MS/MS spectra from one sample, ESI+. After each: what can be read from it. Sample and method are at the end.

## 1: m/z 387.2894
MAIN PEAKS, 10-100% | 387.2892 [C25H39O3+ precursor]
OTHER PEAKS, 0-10% | 228.9689 / 145.1014 [C11H13+] / 133.1012 [C10H13+] / 95.0857 [C7H11+] / 93.0700 [C7H9+] / 81.0699 [C6H9+] / 79.0541 [C6H7+] / 78.0456 [C6H6+•] / 67.0542 [C5H7+]
Result: The ion is C25H39O3+. (p = 1.00). Retention 257 s. Collision energy 23.
Candidates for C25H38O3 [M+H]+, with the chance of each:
testosterone 4-methylvalerate, CC(C)CCC(=O)OC1CCC2C3CCC4=CC(=O)CCC4(C)C3CCC12C, p=0.10
none of these, p=0.90

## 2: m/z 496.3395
MAIN PEAKS, 10-100% | 496.3381 [C24H51NO7P+ precursor] / 184.0732 [C5H15NO4P+]
OTHER PEAKS, 0-10% | 478.3288 / 202.0895
Result: The ion is C24H51NO7P+. Class: Glycerophospholipids. (p = 0.97). Retention 258 s. Collision energy 23.

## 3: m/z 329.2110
MAIN PEAKS, 10-100% | 329.2112 [C21H29O3+ precursor] / 269.1900 [C19H25O+ (C2H4O2 lost)] / 202.0779 / 187.1120 [C13H15O+]
OTHER PEAKS, 0-10% | 228.9730 / 203.0830 / 65.9620 / 50.0348
Result: Ion C21H29O3+, likely [M+H]+ of C21H28O3; structure open. Class: Prenol lipids. (p = 0.99). Retention 249 s. Collision energy 23.
Candidates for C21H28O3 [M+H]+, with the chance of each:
methyl 7-oxodehydroabietate, COC(=O)C1(C)CCCC2(C)c3ccc(C(C)C)cc3C(=O)CC12, p=0.38
COC(=O)C1(C)CCCC2(C)c3cc(O)c(C(C)C)cc3C=CC12, p=0.09
C=C(C)c1cc(O)cc2c1CCC1C(C)(C(=O)OC)CCCC21C, p=0.08
none of these, p=0.45

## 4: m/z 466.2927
MAIN PEAKS, 10-100% | 453.2841 / 325.2736 [C20H37O3+] / 308.9564 / 247.1642 / 193.2047 / 130.1180 / 88.0492
Result: Lipid: LPE 17:1 (C22H44NO7P, [M+H]+). Retention 256 s. Collision energy 23.

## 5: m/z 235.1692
MAIN PEAKS, 10-100% | 235.1692 [C15H23O2+ precursor]
OTHER PEAKS, 0-10% | 179.1066 [C11H15O2+ (C4H8 lost)] / 138.0953 / 135.0805 [C9H11O+] / 77.9358
Result: The ion is C15H23O2+. (p = 0.97). Retention 251 s. Collision energy 23.
Candidates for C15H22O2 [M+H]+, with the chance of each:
1,2-dimethoxy-3,5-dimethyl-4-(3-methylbut-2-enyl)benzene, COc1cc(C)c(CC=C(C)C)c(C)c1OC, p=0.17
none of these, p=0.83

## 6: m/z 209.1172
MAIN PEAKS, 10-100% | 209.1172 [C12H17O3+ precursor] / 135.0804 [C9H11O+ (C3H6O2 lost)]
OTHER PEAKS, 0-10% | 118.1077
Result: The ion is C12H17O3+. (p = 0.98). Retention 248 s. Collision energy 23.

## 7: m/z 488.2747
MAIN PEAKS, 10-100% | 488.2753 [C22H44NNaO7P+ precursor] / 445.2323 [C20H39NaO7P+ (C2H5N lost)] / 325.2740 [C20H37O3+] / 228.9695 / 164.0083 [C2H8NNaO4P+]
OTHER PEAKS, 0-10% | 259.2372 / 224.8562 / 212.0912 [C10H14NO4+] / 120.9663 / 103.9736
Result: Ion C22H44NNaO7P+, likely [M+Na]+ of C22H44NO7P; structure open. Class: Glycerophospholipids. (p = 0.97). Retention 246 s. Collision energy 23.

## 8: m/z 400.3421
MAIN PEAKS, 10-100% | 400.3423 [C23H46NO4+ precursor]
OTHER PEAKS, 0-10% | 341.2688 [C20H37O4+ (C3H9N lost)] / 289.3406 / 275.9897 / 259.1695 / 123.0347 / 85.0284 [C4H5O2+] / 63.9756 / 60.0808 [C3H10N+]
Result: Fragments are those of a acylcarnitine. Mass fits CAR 16:0, C23H45NO4, as [M+H]+. Retention 257 s. Collision energy 23.

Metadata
Organism: Homo sapiens
Instrument: Thermo Orbitrap Exploris 240
Sample: material: cultured fibroblast cells; treatment: HCMV infection (TB40/E-GFP); strain: HFF-hTERT fibroblasts; time: 72 hours post infection; sample source: Primary human fibroblast cells (HFF)
Study: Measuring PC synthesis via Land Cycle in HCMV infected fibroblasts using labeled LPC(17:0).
